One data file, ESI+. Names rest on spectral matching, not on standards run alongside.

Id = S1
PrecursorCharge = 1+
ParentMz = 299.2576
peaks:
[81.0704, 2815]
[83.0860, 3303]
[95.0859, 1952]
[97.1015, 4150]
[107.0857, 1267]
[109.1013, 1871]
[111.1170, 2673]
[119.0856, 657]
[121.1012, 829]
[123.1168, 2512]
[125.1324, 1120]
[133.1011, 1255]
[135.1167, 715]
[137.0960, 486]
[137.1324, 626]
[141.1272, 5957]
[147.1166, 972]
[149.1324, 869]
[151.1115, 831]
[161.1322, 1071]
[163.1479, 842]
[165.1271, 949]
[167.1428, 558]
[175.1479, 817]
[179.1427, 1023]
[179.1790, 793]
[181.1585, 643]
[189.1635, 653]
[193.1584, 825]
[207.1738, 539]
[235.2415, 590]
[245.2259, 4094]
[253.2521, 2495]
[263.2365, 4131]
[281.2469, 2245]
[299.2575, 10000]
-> Unassigned. tR 7.3 min.

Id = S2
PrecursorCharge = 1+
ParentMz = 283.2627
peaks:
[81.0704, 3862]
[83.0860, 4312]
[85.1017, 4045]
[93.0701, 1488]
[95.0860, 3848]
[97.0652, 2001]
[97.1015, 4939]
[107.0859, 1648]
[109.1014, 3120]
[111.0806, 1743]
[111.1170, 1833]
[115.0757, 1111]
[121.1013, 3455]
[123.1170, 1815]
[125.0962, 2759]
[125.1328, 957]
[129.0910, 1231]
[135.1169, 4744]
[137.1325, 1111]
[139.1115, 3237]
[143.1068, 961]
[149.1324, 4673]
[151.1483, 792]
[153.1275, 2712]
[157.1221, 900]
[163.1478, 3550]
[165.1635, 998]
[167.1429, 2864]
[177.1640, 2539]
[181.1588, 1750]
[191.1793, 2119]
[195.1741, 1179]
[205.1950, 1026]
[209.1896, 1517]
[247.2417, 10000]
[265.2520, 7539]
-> C18H34O2, seen as [M+H]+: FA 18:1. (fatty acid). tR 7.4 min.
Peaks:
m/z 265.2520 C18H33O+ (loss of H2O)
m/z 247.2417 C18H31+ (loss of 2 H2O)
m/z 209.1896 C14H25O+ (loss of C4H10O)
m/z 205.1950 C15H25+ (loss of C3H10O2)
m/z 195.1741 C13H23O+ (loss of C5H12O)
m/z 181.1588 C12H21O+ (loss of C6H14O)
m/z 167.1429 C11H19O+ (loss of C7H16O)
m/z 165.1635 C12H21+ (loss of C6H14O2)
m/z 153.1275 C10H17O+ (loss of C8H18O)
m/z 151.1483 C11H19+ (loss of C7H16O2)
m/z 149.1324 C11H17+ (loss of C7H18O2)
m/z 143.1068 C8H15O2+ (loss of C10H20)
m/z 139.1115 C9H15O+ (loss of C9H20O)
m/z 137.1325 C10H17+ (loss of C8H18O2)
m/z 135.1169 C10H15+ (loss of C8H20O2)
m/z 129.0910 C7H13O2+ (loss of C11H22)
m/z 125.1328 C9H17+ (loss of C9H18O2)
m/z 125.0962 C8H13O+ (loss of C10H22O)
m/z 123.1170 C9H15+ (loss of C9H20O2)
m/z 121.1013 C9H13+ (loss of C9H22O2)
m/z 115.0757 C6H11O2+ (loss of C12H24)
m/z 111.1170 C8H15+ (loss of C10H20O2)
m/z 111.0806 C7H11O+ (loss of C11H24O)
m/z 109.1014 C8H13+ (loss of C10H22O2)
m/z 107.0859 C8H11+ (loss of C10H24O2)
m/z 97.1015 C7H13+ (loss of C11H22O2)
m/z 97.0652 C6H9O+ (loss of C12H26O)
m/z 95.0860 C7H11+ (loss of C11H24O2)

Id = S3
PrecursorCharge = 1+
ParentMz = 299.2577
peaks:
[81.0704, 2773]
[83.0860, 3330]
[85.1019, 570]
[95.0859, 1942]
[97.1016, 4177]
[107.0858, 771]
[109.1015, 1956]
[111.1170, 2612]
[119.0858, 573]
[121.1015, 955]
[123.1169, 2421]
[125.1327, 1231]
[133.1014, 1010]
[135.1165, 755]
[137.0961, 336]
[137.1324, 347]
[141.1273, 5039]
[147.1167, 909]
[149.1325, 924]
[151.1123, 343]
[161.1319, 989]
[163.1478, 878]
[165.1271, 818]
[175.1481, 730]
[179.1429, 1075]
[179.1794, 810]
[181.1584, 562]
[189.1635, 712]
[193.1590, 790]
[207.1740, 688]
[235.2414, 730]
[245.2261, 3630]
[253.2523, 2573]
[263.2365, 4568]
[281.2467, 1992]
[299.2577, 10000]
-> Not annotated. tR 7.4 min.

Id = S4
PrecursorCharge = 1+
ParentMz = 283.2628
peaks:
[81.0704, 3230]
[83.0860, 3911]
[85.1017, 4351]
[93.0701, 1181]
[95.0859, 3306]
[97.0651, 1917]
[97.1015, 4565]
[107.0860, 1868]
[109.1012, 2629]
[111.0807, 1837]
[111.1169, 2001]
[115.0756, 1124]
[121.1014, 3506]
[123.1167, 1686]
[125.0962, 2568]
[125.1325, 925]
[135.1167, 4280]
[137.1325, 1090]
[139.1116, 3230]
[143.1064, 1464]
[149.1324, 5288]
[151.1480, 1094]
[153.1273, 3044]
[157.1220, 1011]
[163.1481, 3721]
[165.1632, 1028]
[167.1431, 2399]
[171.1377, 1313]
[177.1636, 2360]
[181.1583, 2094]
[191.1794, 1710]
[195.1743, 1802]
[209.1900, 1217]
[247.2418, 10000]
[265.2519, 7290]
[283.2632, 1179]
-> Lipid FA 18:1 (C18H34O2, [M+H]+), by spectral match. Compound class: fatty acid. tR 7.6 min.
Peaks:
m/z 283.2632 precursor
m/z 265.2519 C18H33O+ (loss of H2O)
m/z 247.2418 C18H31+ (loss of 2 H2O)
m/z 209.1900 C14H25O+ (loss of C4H10O)
m/z 195.1743 C13H23O+ (loss of C5H12O)
m/z 181.1583 C12H21O+ (loss of C6H14O)
m/z 171.1377 C10H19O2+ (loss of C8H16)
m/z 167.1431 C11H19O+ (loss of C7H16O)
m/z 165.1632 C12H21+ (loss of C6H14O2)
m/z 153.1273 C10H17O+ (loss of C8H18O)
m/z 151.1480 C11H19+ (loss of C7H16O2)
m/z 149.1324 C11H17+ (loss of C7H18O2)
m/z 143.1064 C8H15O2+ (loss of C10H20)
m/z 139.1116 C9H15O+ (loss of C9H20O)
m/z 137.1325 C10H17+ (loss of C8H18O2)
m/z 135.1167 C10H15+ (loss of C8H20O2)
m/z 125.1325 C9H17+ (loss of C9H18O2)
m/z 125.0962 C8H13O+ (loss of C10H22O)
m/z 123.1167 C9H15+ (loss of C9H20O2)
m/z 121.1014 C9H13+ (loss of C9H22O2)
m/z 115.0756 C6H11O2+ (loss of C12H24)
m/z 111.1169 C8H15+ (loss of C10H20O2)
m/z 111.0807 C7H11O+ (loss of C11H24O)
m/z 109.1012 C8H13+ (loss of C10H22O2)
m/z 107.0860 C8H11+ (loss of C10H24O2)
m/z 97.1015 C7H13+ (loss of C11H22O2)
m/z 97.0651 C6H9O+ (loss of C12H26O)
m/z 95.0859 C7H11+ (loss of C11H24O2)

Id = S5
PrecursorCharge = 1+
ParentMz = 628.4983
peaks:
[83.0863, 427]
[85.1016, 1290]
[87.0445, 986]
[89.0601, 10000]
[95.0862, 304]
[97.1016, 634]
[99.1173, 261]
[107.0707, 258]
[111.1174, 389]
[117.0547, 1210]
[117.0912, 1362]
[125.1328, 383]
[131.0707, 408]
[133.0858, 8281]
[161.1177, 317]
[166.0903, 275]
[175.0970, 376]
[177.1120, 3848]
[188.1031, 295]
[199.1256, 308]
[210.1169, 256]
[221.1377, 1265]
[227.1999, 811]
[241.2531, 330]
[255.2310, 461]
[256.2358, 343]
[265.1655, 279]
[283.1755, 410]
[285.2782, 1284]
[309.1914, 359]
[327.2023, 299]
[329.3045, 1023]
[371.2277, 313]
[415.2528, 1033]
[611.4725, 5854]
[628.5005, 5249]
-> No annotation. tR 8.0 min.

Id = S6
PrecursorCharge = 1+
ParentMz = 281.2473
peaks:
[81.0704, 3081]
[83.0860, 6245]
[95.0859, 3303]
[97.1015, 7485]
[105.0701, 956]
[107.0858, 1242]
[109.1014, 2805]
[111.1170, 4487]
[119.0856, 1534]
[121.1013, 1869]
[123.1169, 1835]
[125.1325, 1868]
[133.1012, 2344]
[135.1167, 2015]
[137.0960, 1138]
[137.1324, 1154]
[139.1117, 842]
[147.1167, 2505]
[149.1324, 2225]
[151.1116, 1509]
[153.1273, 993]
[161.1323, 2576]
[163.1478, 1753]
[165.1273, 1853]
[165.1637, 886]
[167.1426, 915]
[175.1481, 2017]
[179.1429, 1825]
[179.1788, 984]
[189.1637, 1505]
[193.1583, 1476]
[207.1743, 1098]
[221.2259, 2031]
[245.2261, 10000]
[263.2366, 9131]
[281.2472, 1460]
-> Lipid FA 18:2 (C18H32O2, [M+H]+), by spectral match. Class: fatty acid. tR 8.0 min.
Peaks:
m/z 281.2472 precursor
m/z 263.2366 C18H31O+ (loss of H2O)
m/z 245.2261 C18H29+ (loss of 2 H2O)
m/z 221.2259 C16H29+ (loss of C2H4O2)
m/z 207.1743 C14H23O+ (loss of C4H10O)
m/z 193.1583 C13H21O+ (loss of C5H12O)
m/z 179.1788 C13H23+ (loss of C5H10O2)
m/z 179.1429 C12H19O+ (loss of C6H14O)
m/z 167.1426 C11H19O+ (loss of C7H14O)
m/z 165.1637 C12H21+ (loss of C6H12O2)
m/z 165.1273 C11H17O+ (loss of C7H16O)
m/z 163.1478 C12H19+ (loss of C6H14O2)
m/z 153.1273 C10H17O+ (loss of C8H16O)
m/z 151.1116 C10H15O+ (loss of C8H18O)
m/z 149.1324 C11H17+ (loss of C7H16O2)
m/z 147.1167 C11H15+ (loss of C7H18O2)
m/z 139.1117 C9H15O+ (loss of C9H18O)
m/z 137.1324 C10H17+ (loss of C8H16O2)
m/z 137.0960 C9H13O+ (loss of C9H20O)
m/z 135.1167 C10H15+ (loss of C8H18O2)
m/z 125.1325 C9H17+ (loss of C9H16O2)
m/z 123.1169 C9H15+ (loss of C9H18O2)
m/z 121.1013 C9H13+ (loss of C9H20O2)
m/z 119.0856 C9H11+ (loss of C9H22O2)
m/z 111.1170 C8H15+ (loss of C10H18O2)
m/z 109.1014 C8H13+ (loss of C10H20O2)
m/z 107.0858 C8H11+ (loss of C10H22O2)
m/z 105.0701 C8H9+ (loss of C10H24O2)
m/z 97.1015 C7H13+ (loss of C11H20O2)
m/z 95.0859 C7H11+ (loss of C11H22O2)
m/z 83.0860 C6H11+ (loss of C12H22O2)
m/z 81.0704 C6H9+

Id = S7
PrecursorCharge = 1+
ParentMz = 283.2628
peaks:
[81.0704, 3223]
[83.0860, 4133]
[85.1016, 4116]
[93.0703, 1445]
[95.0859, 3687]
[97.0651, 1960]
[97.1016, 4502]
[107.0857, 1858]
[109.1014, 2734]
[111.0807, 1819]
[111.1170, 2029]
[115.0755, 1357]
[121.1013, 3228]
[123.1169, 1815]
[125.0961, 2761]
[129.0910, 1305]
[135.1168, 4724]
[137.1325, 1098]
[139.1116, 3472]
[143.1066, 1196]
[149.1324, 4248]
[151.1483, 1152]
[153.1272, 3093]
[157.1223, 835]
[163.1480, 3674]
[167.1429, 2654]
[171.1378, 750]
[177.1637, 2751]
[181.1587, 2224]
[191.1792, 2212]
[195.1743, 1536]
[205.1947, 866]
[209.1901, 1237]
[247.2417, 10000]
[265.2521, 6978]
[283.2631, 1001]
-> [M+H]+ of FA 18:1, C18H34O2; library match, given at the level the spectrum supports. The chain is known only by its carbons and double bonds. (fatty acid). tR 7.5 min.
Peaks:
m/z 283.2631 precursor
m/z 265.2521 C18H33O+ (loss of H2O)
m/z 247.2417 C18H31+ (loss of 2 H2O)
m/z 209.1901 C14H25O+ (loss of C4H10O)
m/z 205.1947 C15H25+ (loss of C3H10O2)
m/z 195.1743 C13H23O+ (loss of C5H12O)
m/z 181.1587 C12H21O+ (loss of C6H14O)
m/z 171.1378 C10H19O2+ (loss of C8H16)
m/z 167.1429 C11H19O+ (loss of C7H16O)
m/z 153.1272 C10H17O+ (loss of C8H18O)
m/z 151.1483 C11H19+ (loss of C7H16O2)
m/z 149.1324 C11H17+ (loss of C7H18O2)
m/z 143.1066 C8H15O2+ (loss of C10H20)
m/z 139.1116 C9H15O+ (loss of C9H20O)
m/z 137.1325 C10H17+ (loss of C8H18O2)
m/z 135.1168 C10H15+ (loss of C8H20O2)
m/z 129.0910 C7H13O2+ (loss of C11H22)
m/z 125.0961 C8H13O+ (loss of C10H22O)
m/z 123.1169 C9H15+ (loss of C9H20O2)
m/z 121.1013 C9H13+ (loss of C9H22O2)
m/z 115.0755 C6H11O2+ (loss of C12H24)
m/z 111.1170 C8H15+ (loss of C10H20O2)
m/z 111.0807 C7H11O+ (loss of C11H24O)
m/z 109.1014 C8H13+ (loss of C10H22O2)
m/z 107.0857 C8H11+ (loss of C10H24O2)
m/z 97.1016 C7H13+ (loss of C11H22O2)
m/z 97.0651 C6H9O+ (loss of C12H26O)
m/z 95.0859 C7H11+ (loss of C11H24O2)

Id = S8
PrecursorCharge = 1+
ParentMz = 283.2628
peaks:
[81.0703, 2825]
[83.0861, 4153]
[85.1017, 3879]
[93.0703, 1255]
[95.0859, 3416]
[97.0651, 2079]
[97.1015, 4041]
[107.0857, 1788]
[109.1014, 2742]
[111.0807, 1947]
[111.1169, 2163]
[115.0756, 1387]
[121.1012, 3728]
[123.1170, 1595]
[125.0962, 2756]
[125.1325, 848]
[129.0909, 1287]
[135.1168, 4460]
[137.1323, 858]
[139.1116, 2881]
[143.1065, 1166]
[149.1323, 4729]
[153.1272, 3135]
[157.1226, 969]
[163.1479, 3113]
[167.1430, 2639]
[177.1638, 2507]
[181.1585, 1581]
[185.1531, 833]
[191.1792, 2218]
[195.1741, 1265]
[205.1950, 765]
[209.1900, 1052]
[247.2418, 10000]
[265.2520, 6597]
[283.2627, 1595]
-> Lipid FA 18:1 (C18H34O2, [M+H]+), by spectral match. Belongs to fatty acid. tR 7.7 min.
Peaks:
m/z 283.2627 precursor
m/z 265.2520 C18H33O+ (loss of H2O)
m/z 247.2418 C18H31+ (loss of 2 H2O)
m/z 209.1900 C14H25O+ (loss of C4H10O)
m/z 205.1950 C15H25+ (loss of C3H10O2)
m/z 195.1741 C13H23O+ (loss of C5H12O)
m/z 185.1531 C11H21O2+ (loss of C7H14)
m/z 181.1585 C12H21O+ (loss of C6H14O)
m/z 167.1430 C11H19O+ (loss of C7H16O)
m/z 153.1272 C10H17O+ (loss of C8H18O)
m/z 149.1323 C11H17+ (loss of C7H18O2)
m/z 143.1065 C8H15O2+ (loss of C10H20)
m/z 139.1116 C9H15O+ (loss of C9H20O)
m/z 137.1323 C10H17+ (loss of C8H18O2)
m/z 135.1168 C10H15+ (loss of C8H20O2)
m/z 129.0909 C7H13O2+ (loss of C11H22)
m/z 125.1325 C9H17+ (loss of C9H18O2)
m/z 125.0962 C8H13O+ (loss of C10H22O)
m/z 123.1170 C9H15+ (loss of C9H20O2)
m/z 121.1012 C9H13+ (loss of C9H22O2)
m/z 115.0756 C6H11O2+ (loss of C12H24)
m/z 111.1169 C8H15+ (loss of C10H20O2)
m/z 111.0807 C7H11O+ (loss of C11H24O)
m/z 109.1014 C8H13+ (loss of C10H22O2)
m/z 107.0857 C8H11+ (loss of C10H24O2)
m/z 97.1015 C7H13+ (loss of C11H22O2)
m/z 97.0651 C6H9O+ (loss of C12H26O)
m/z 95.0859 C7H11+ (loss of C11H24O2)

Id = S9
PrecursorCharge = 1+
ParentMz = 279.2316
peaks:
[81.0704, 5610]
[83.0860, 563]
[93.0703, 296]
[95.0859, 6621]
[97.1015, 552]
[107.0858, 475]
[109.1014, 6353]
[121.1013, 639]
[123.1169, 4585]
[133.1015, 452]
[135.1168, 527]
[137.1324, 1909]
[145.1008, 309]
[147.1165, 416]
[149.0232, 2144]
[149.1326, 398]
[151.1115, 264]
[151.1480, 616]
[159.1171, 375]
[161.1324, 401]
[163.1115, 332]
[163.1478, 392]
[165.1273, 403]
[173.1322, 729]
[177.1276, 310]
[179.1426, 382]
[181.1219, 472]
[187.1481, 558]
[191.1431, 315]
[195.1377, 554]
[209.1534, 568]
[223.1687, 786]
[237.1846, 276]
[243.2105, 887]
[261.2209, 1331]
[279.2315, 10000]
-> Level 3: C18H30O2 | [M+H]+ | FA 18:3 or isomer. Class: fatty acid. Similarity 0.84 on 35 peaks. tR 7.6 min.
Peaks:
m/z 279.2315 precursor
m/z 261.2209 C18H29O+ (loss of H2O)
m/z 223.1687 C14H23O2+ (loss of C4H8)
m/z 209.1534 C13H21O2+ (loss of C5H10)
m/z 195.1377 C12H19O2+ (loss of C6H12)
m/z 191.1431 C13H19O+ (loss of C5H12O)
m/z 181.1219 C11H17O2+ (loss of C7H14)
m/z 177.1276 C12H17O+ (loss of C6H14O)
m/z 163.1478 C12H19+ (loss of C6H12O2)
m/z 163.1115 C11H15O+ (loss of C7H16O)
m/z 161.1324 C12H17+ (loss of C6H14O2)
m/z 151.1480 C11H19+ (loss of C7H12O2)
m/z 149.1326 C11H17+ (loss of C7H14O2)
m/z 147.1165 C11H15+ (loss of C7H16O2)
m/z 145.1008 C11H13+ (loss of C7H18O2)
m/z 137.1324 C10H17+ (loss of C8H14O2)
m/z 135.1168 C10H15+ (loss of C8H16O2)
m/z 123.1169 C9H15+ (loss of C9H16O2)
m/z 121.1013 C9H13+ (loss of C9H18O2)
m/z 109.1014 C8H13+ (loss of C10H18O2)
m/z 107.0858 C8H11+ (loss of C10H20O2)
m/z 97.1015 C7H13+ (loss of C11H18O2)
m/z 95.0859 C7H11+ (loss of C11H20O2)
m/z 93.0703 C7H9+ (loss of C11H22O2)
m/z 83.0860 C6H11+ (loss of C12H20O2)
m/z 81.0704 C6H9+ (loss of C12H22O2)

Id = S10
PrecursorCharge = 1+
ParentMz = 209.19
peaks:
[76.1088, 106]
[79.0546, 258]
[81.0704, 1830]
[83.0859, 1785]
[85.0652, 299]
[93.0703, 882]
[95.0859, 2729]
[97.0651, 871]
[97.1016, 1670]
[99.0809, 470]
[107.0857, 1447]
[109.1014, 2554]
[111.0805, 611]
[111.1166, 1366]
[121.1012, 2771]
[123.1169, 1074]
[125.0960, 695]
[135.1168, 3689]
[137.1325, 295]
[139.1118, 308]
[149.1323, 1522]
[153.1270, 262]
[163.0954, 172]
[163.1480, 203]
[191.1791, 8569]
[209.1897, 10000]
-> C14H26O2, seen as [M+H-H2O]+: FA 14:1. Double-bond position and branching are not determined. Compound class: fatty acid. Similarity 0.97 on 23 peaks. tR 7.3 min.
Peaks:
m/z 209.1897 precursor
m/z 191.1791 C14H23+ (loss of H2O)
m/z 163.1480 C12H19+ (loss of C2H6O)
m/z 153.1270 C10H17O+ (loss of C4H8)
m/z 149.1323 C11H17+ (loss of C3H8O)
m/z 139.1118 C9H15O+ (loss of C5H10)
m/z 137.1325 C10H17+ (loss of C4H8O)
m/z 135.1168 C10H15+ (loss of C4H10O)
m/z 125.0960 C8H13O+ (loss of C6H12)
m/z 123.1169 C9H15+ (loss of C5H10O)
m/z 121.1012 C9H13+ (loss of C5H12O)
m/z 111.1166 C8H15+ (loss of C6H10O)
m/z 111.0805 C7H11O+ (loss of C7H14)
m/z 109.1014 C8H13+ (loss of C6H12O)
m/z 107.0857 C8H11+ (loss of C6H14O)
m/z 99.0809 C6H11O+ (loss of C8H14)
m/z 97.1016 C7H13+ (loss of C7H12O)
m/z 97.0651 C6H9O+ (loss of C8H16)
m/z 95.0859 C7H11+ (loss of C7H14O)
m/z 93.0703 C7H9+ (loss of C7H16O)
m/z 85.0652 C5H9O+ (loss of C9H16)
m/z 83.0859 C6H11+ (loss of C8H14O)
m/z 81.0704 C6H9+ (loss of C8H16O)
m/z 79.0546 C6H7+ (loss of C8H18O)

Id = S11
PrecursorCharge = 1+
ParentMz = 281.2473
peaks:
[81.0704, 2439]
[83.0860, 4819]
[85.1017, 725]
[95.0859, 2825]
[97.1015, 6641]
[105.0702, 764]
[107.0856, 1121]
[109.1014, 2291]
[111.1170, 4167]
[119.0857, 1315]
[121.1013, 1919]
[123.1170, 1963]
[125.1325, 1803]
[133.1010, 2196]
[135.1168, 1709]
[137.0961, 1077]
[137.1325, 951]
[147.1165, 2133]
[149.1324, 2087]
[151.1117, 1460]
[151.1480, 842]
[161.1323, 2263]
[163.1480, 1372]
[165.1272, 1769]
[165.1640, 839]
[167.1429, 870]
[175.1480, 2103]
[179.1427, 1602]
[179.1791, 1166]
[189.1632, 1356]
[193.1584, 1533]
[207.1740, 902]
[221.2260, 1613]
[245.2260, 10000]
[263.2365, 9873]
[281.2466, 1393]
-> C18H32O2, seen as [M+H]+: FA 18:2. Class: fatty acid. tR 8.1 min.
Peaks:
m/z 281.2466 precursor
m/z 263.2365 C18H31O+ (loss of H2O)
m/z 245.2260 C18H29+ (loss of 2 H2O)
m/z 221.2260 C16H29+ (loss of C2H4O2)
m/z 207.1740 C14H23O+ (loss of C4H10O)
m/z 193.1584 C13H21O+ (loss of C5H12O)
m/z 179.1791 C13H23+ (loss of C5H10O2)
m/z 179.1427 C12H19O+ (loss of C6H14O)
m/z 167.1429 C11H19O+ (loss of C7H14O)
m/z 165.1640 C12H21+ (loss of C6H12O2)
m/z 165.1272 C11H17O+ (loss of C7H16O)
m/z 163.1480 C12H19+ (loss of C6H14O2)
m/z 151.1480 C11H19+ (loss of C7H14O2)
m/z 151.1117 C10H15O+ (loss of C8H18O)
m/z 149.1324 C11H17+ (loss of C7H16O2)
m/z 147.1165 C11H15+ (loss of C7H18O2)
m/z 137.1325 C10H17+ (loss of C8H16O2)
m/z 137.0961 C9H13O+ (loss of C9H20O)
m/z 135.1168 C10H15+ (loss of C8H18O2)
m/z 125.1325 C9H17+ (loss of C9H16O2)
m/z 123.1170 C9H15+ (loss of C9H18O2)
m/z 121.1013 C9H13+ (loss of C9H20O2)
m/z 119.0857 C9H11+ (loss of C9H22O2)
m/z 111.1170 C8H15+ (loss of C10H18O2)
m/z 109.1014 C8H13+ (loss of C10H20O2)
m/z 107.0856 C8H11+ (loss of C10H22O2)
m/z 105.0702 C8H9+ (loss of C10H24O2)
m/z 97.1015 C7H13+ (loss of C11H20O2)
m/z 95.0859 C7H11+ (loss of C11H22O2)
m/z 85.1017 C6H13+ (loss of C12H20O2)
m/z 83.0860 C6H11+ (loss of C12H22O2)
m/z 81.0704 C6H9+

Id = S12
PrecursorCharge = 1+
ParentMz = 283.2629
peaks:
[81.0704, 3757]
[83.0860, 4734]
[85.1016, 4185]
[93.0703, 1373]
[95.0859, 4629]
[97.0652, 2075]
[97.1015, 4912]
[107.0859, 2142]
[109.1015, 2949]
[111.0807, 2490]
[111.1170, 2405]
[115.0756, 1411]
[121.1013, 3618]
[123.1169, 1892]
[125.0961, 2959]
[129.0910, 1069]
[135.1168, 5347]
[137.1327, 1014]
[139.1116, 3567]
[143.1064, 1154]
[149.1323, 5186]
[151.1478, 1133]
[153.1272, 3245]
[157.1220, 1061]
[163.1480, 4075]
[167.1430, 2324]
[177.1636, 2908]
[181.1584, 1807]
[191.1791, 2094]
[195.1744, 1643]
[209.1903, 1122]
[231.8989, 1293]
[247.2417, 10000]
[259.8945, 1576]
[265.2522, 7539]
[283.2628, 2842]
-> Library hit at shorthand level: FA 18:1 | C18H34O2 | [M+H]+. Compound class: fatty acid. tR 8.0 min.
Peaks:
m/z 283.2628 precursor
m/z 265.2522 C18H33O+ (loss of H2O)
m/z 247.2417 C18H31+ (loss of 2 H2O)
m/z 209.1903 C14H25O+ (loss of C4H10O)
m/z 195.1744 C13H23O+ (loss of C5H12O)
m/z 181.1584 C12H21O+ (loss of C6H14O)
m/z 167.1430 C11H19O+ (loss of C7H16O)
m/z 153.1272 C10H17O+ (loss of C8H18O)
m/z 151.1478 C11H19+ (loss of C7H16O2)
m/z 149.1323 C11H17+ (loss of C7H18O2)
m/z 143.1064 C8H15O2+ (loss of C10H20)
m/z 139.1116 C9H15O+ (loss of C9H20O)
m/z 137.1327 C10H17+ (loss of C8H18O2)
m/z 135.1168 C10H15+ (loss of C8H20O2)
m/z 129.0910 C7H13O2+ (loss of C11H22)
m/z 125.0961 C8H13O+ (loss of C10H22O)
m/z 123.1169 C9H15+ (loss of C9H20O2)
m/z 121.1013 C9H13+ (loss of C9H22O2)
m/z 115.0756 C6H11O2+ (loss of C12H24)
m/z 111.1170 C8H15+ (loss of C10H20O2)
m/z 111.0807 C7H11O+ (loss of C11H24O)
m/z 109.1015 C8H13+ (loss of C10H22O2)
m/z 107.0859 C8H11+ (loss of C10H24O2)
m/z 97.1015 C7H13+ (loss of C11H22O2)
m/z 97.0652 C6H9O+ (loss of C12H26O)
m/z 95.0859 C7H11+ (loss of C11H24O2)

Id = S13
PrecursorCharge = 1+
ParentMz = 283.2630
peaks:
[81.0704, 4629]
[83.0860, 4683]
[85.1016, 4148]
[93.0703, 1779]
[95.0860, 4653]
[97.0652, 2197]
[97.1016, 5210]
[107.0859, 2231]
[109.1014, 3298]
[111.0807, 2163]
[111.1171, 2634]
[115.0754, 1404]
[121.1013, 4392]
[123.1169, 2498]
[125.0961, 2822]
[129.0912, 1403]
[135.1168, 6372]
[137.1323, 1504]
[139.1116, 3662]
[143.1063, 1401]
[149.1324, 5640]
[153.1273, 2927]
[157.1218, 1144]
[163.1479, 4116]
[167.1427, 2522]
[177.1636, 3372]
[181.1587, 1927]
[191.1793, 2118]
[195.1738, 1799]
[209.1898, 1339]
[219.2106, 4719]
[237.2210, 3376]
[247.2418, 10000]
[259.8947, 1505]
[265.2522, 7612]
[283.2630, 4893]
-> [M+H]+ of C18H34O2. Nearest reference: FA 18:1; the fit is partial. Double-bond position and branching are not determined. Belongs to fatty acid. tR 7.9 min.
Peaks:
m/z 283.2630 precursor
m/z 265.2522 C18H33O+ (loss of H2O)
m/z 247.2418 C18H31+ (loss of 2 H2O)
m/z 219.2106 C16H27+ (loss of C2H8O2)
m/z 209.1898 C14H25O+ (loss of C4H10O)
m/z 195.1738 C13H23O+ (loss of C5H12O)
m/z 181.1587 C12H21O+ (loss of C6H14O)
m/z 167.1427 C11H19O+ (loss of C7H16O)
m/z 157.1218 C9H17O2+ (loss of C9H18)
m/z 153.1273 C10H17O+ (loss of C8H18O)
m/z 149.1324 C11H17+ (loss of C7H18O2)
m/z 143.1063 C8H15O2+ (loss of C10H20)
m/z 139.1116 C9H15O+ (loss of C9H20O)
m/z 137.1323 C10H17+ (loss of C8H18O2)
m/z 135.1168 C10H15+ (loss of C8H20O2)
m/z 129.0912 C7H13O2+ (loss of C11H22)
m/z 125.0961 C8H13O+ (loss of C10H22O)
m/z 123.1169 C9H15+ (loss of C9H20O2)
m/z 121.1013 C9H13+ (loss of C9H22O2)
m/z 115.0754 C6H11O2+ (loss of C12H24)
m/z 111.1171 C8H15+ (loss of C10H20O2)
m/z 111.0807 C7H11O+ (loss of C11H24O)
m/z 109.1014 C8H13+ (loss of C10H22O2)
m/z 107.0859 C8H11+ (loss of C10H24O2)
m/z 97.1016 C7H13+ (loss of C11H22O2)
m/z 97.0652 C6H9O+ (loss of C12H26O)
m/z 95.0860 C7H11+ (loss of C11H24O2)

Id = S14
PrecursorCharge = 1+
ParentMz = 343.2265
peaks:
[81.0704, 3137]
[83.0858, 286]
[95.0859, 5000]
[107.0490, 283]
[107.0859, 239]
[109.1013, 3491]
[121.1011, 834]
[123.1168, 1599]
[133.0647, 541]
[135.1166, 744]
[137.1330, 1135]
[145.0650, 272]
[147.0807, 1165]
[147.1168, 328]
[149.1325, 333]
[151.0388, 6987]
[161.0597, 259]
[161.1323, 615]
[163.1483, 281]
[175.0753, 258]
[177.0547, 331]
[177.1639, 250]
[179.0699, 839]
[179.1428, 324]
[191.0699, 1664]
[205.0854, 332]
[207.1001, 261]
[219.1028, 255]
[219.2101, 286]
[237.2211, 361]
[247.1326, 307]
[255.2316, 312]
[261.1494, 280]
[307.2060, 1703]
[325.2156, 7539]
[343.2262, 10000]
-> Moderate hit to 2-Hydroxy-6-[(8Z,11Z)-8,11,14-pentadecatrien-1-yl]benzoic acid, C=CCC=CCC=CCCCCCCCc1cccc(O)c1C(=O)O; C22H30O3 as [M+H]+. The formula is firmer than the structure. The spectrum does not place double bonds or branches. (Benzene and substituted derivatives). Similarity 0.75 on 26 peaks. tR 8.0 min.
Peaks:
m/z 343.2262 precursor
m/z 325.2156 C22H29O2+ (loss of H2O)
m/z 307.2060 C22H27O+ (loss of 2 H2O)
m/z 191.0699 C11H11O3+ (loss of C11H20)
m/z 179.0699 C10H11O3+ (loss of C12H20)
m/z 177.0547 C10H9O3+ (loss of C12H22)
m/z 175.0753 C11H11O2+ (loss of C11H20O)
m/z 161.1323 C12H17+ (loss of C10H14O3)
m/z 161.0597 C10H9O2+ (loss of C12H22O)
m/z 151.0388 C8H7O3+ (loss of C14H24)
m/z 147.0807 C10H11O+ (loss of C12H20O2)
m/z 145.0650 C10H9O+ (loss of C12H22O2)
m/z 135.1166 C10H15+
m/z 133.0647 C9H9O+
m/z 123.1168 C9H15+
m/z 121.1011 C9H13+
m/z 109.1013 C8H13+
m/z 107.0859 C8H11+
m/z 107.0490 C7H7O+
m/z 95.0859 C7H11+
m/z 81.0704 C6H9+

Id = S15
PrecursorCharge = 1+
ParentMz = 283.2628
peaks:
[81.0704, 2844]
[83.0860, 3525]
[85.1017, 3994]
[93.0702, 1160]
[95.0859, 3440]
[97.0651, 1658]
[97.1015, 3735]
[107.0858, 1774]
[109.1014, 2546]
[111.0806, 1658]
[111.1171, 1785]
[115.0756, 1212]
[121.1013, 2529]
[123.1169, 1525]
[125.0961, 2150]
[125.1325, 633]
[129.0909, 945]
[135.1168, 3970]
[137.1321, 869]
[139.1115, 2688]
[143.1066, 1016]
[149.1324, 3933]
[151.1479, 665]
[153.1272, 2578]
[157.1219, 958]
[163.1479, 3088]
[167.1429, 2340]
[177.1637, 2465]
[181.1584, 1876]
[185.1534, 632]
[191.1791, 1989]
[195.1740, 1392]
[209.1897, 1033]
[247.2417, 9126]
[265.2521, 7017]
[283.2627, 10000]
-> Lipid FA 18:1 (C18H34O2, [M+H]+), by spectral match. The chain is known only by its carbons and double bonds. (fatty acid). tR 8.4 min.
Peaks:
m/z 283.2627 precursor
m/z 265.2521 C18H33O+ (loss of H2O)
m/z 247.2417 C18H31+ (loss of 2 H2O)
m/z 209.1897 C14H25O+ (loss of C4H10O)
m/z 195.1740 C13H23O+ (loss of C5H12O)
m/z 185.1534 C11H21O2+ (loss of C7H14)
m/z 181.1584 C12H21O+ (loss of C6H14O)
m/z 167.1429 C11H19O+ (loss of C7H16O)
m/z 153.1272 C10H17O+ (loss of C8H18O)
m/z 151.1479 C11H19+ (loss of C7H16O2)
m/z 149.1324 C11H17+ (loss of C7H18O2)
m/z 143.1066 C8H15O2+ (loss of C10H20)
m/z 139.1115 C9H15O+ (loss of C9H20O)
m/z 137.1321 C10H17+ (loss of C8H18O2)
m/z 135.1168 C10H15+ (loss of C8H20O2)
m/z 129.0909 C7H13O2+ (loss of C11H22)
m/z 125.1325 C9H17+ (loss of C9H18O2)
m/z 125.0961 C8H13O+ (loss of C10H22O)
m/z 123.1169 C9H15+ (loss of C9H20O2)
m/z 121.1013 C9H13+ (loss of C9H22O2)
m/z 115.0756 C6H11O2+ (loss of C12H24)
m/z 111.1171 C8H15+ (loss of C10H20O2)
m/z 111.0806 C7H11O+ (loss of C11H24O)
m/z 109.1014 C8H13+ (loss of C10H22O2)
m/z 107.0858 C8H11+ (loss of C10H24O2)
m/z 97.1015 C7H13+ (loss of C11H22O2)
m/z 97.0651 C6H9O+ (loss of C12H26O)
m/z 95.0859 C7H11+ (loss of C11H24O2)

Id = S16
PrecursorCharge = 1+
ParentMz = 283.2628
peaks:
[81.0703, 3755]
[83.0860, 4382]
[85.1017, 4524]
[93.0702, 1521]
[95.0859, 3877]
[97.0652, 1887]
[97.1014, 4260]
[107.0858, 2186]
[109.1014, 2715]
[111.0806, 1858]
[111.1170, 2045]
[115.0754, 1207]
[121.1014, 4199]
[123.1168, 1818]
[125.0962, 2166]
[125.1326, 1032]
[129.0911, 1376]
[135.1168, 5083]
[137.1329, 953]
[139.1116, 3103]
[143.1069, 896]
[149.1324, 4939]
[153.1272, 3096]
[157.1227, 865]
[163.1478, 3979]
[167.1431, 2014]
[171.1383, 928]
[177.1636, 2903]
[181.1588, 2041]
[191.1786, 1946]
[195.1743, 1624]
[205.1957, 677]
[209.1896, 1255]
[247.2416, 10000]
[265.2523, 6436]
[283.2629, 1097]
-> FA 18:1, C18H34O2, [M+H]+ (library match). (fatty acid). tR 7.3 min.
Peaks:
m/z 283.2629 precursor
m/z 265.2523 C18H33O+ (loss of H2O)
m/z 247.2416 C18H31+ (loss of 2 H2O)
m/z 209.1896 C14H25O+ (loss of C4H10O)
m/z 205.1957 C15H25+ (loss of C3H10O2)
m/z 195.1743 C13H23O+ (loss of C5H12O)
m/z 181.1588 C12H21O+ (loss of C6H14O)
m/z 171.1383 C10H19O2+ (loss of C8H16)
m/z 167.1431 C11H19O+ (loss of C7H16O)
m/z 153.1272 C10H17O+ (loss of C8H18O)
m/z 149.1324 C11H17+ (loss of C7H18O2)
m/z 143.1069 C8H15O2+ (loss of C10H20)
m/z 139.1116 C9H15O+ (loss of C9H20O)
m/z 137.1329 C10H17+ (loss of C8H18O2)
m/z 135.1168 C10H15+ (loss of C8H20O2)
m/z 129.0911 C7H13O2+ (loss of C11H22)
m/z 125.1326 C9H17+ (loss of C9H18O2)
m/z 125.0962 C8H13O+ (loss of C10H22O)
m/z 123.1168 C9H15+ (loss of C9H20O2)
m/z 121.1014 C9H13+ (loss of C9H22O2)
m/z 115.0754 C6H11O2+ (loss of C12H24)
m/z 111.1170 C8H15+ (loss of C10H20O2)
m/z 111.0806 C7H11O+ (loss of C11H24O)
m/z 109.1014 C8H13+ (loss of C10H22O2)
m/z 107.0858 C8H11+ (loss of C10H24O2)
m/z 97.1014 C7H13+ (loss of C11H22O2)
m/z 97.0652 C6H9O+ (loss of C12H26O)
m/z 95.0859 C7H11+ (loss of C11H24O2)

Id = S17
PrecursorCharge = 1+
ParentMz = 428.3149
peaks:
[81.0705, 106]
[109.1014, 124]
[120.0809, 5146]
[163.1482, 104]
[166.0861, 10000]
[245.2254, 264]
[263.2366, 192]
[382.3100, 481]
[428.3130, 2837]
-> FA 18:2 amide of phenylalanine, C27H41NO3, [M+H]+ (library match). (N-acyl amide). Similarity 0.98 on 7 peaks. tR 8.0 min.
Peaks:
m/z 428.3130 precursor
m/z 382.3100 C26H40NO+ (loss of CH2O2)
m/z 263.2366 C18H31O+ (loss of C9H11NO2)
m/z 166.0861 C9H12NO2+
m/z 120.0809 C8H10N+
m/z 109.1014 C8H13+
m/z 81.0705 C6H9+

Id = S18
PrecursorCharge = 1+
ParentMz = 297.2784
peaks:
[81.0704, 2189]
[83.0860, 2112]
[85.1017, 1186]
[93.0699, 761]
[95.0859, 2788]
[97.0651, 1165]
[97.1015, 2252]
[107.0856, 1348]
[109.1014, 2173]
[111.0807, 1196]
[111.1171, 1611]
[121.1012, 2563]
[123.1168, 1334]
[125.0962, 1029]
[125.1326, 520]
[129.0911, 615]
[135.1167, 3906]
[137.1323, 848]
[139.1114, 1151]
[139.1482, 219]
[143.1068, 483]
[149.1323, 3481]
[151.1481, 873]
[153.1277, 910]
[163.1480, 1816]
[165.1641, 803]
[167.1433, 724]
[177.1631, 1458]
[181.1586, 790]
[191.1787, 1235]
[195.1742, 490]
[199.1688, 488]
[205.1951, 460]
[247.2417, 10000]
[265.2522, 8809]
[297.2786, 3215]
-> Formula C19H36O2 ([M+H]+), rings plus double bonds: 2. No structure assigned. tR 8.1 min.
Peaks:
m/z 297.2786 precursor
m/z 265.2522 C18H33O+ (loss of CH4O)
m/z 247.2417 C18H31+ (loss of CH6O2)
m/z 199.1688 C12H23O2+ (loss of C7H14)
m/z 195.1742 C13H23O+ (loss of C6H14O)
m/z 181.1586 C12H21O+ (loss of C7H16O)
m/z 167.1433 C11H19O+ (loss of C8H18O)
m/z 165.1641 C12H21+ (loss of C7H16O2)
m/z 163.1480 C12H19+ (loss of C7H18O2)
m/z 153.1277 C10H17O+ (loss of C9H20O)
m/z 151.1481 C11H19+ (loss of C8H18O2)
m/z 149.1323 C11H17+ (loss of C8H20O2)
m/z 143.1068 C8H15O2+ (loss of C11H22)
m/z 139.1114 C9H15O+ (loss of C10H22O)
m/z 137.1323 C10H17+ (loss of C9H20O2)
m/z 135.1167 C10H15+ (loss of C9H22O2)
m/z 129.0911 C7H13O2+ (loss of C12H24)
m/z 125.1326 C9H17+ (loss of C10H20O2)
m/z 125.0962 C8H13O+ (loss of C11H24O)
m/z 123.1168 C9H15+ (loss of C10H22O2)
m/z 121.1012 C9H13+ (loss of C10H24O2)
m/z 111.1171 C8H15+ (loss of C11H22O2)
m/z 111.0807 C7H11O+ (loss of C12H26O)
m/z 109.1014 C8H13+ (loss of C11H24O2)
m/z 107.0856 C8H11+ (loss of C11H26O2)
m/z 97.1015 C7H13+
m/z 97.0651 C6H9O+
m/z 95.0859 C7H11+
m/z 93.0699 C7H9+
m/z 85.1017 C6H13+
m/z 83.0860 C6H11+
m/z 81.0704 C6H9+

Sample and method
Organism or sample type: Homo sapiens
Acquired on: Q Exactive
Method: Q Exactive
Material: feces
Project: AMG SeedGrant
